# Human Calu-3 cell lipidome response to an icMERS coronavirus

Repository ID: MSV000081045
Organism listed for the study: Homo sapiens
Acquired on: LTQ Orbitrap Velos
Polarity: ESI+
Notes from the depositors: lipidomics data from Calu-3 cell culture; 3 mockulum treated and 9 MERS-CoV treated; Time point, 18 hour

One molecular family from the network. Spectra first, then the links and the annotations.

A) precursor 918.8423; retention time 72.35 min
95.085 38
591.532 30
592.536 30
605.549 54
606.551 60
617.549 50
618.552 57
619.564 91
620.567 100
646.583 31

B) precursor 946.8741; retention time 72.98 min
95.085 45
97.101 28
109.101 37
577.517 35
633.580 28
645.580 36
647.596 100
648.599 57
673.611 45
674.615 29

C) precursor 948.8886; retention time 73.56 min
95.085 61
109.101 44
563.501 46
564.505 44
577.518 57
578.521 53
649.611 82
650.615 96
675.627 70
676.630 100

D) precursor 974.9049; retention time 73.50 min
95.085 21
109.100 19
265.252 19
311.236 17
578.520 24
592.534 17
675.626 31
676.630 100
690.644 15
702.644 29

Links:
C - B: 2.015 (+H2)
B - A: 28.032 (+C2H4)
D - B: 28.031 (+C2H4)

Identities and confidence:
C: [M+NH4]+ of TG 57:1, C60H114O6 (rule-based lipid annotation). Sum composition; the individual chains are not resolved.
B: [M+NH4]+ of TG 57:2, C60H112O6 (rule-based lipid annotation).
A: Level 3: TG 55:2 | C58H108O6 | [M+NH4]+. Sum composition; the individual chains are not resolved.
D: [M+NH4]+ of TG 59:2, C62H116O6 (rule-based lipid annotation).
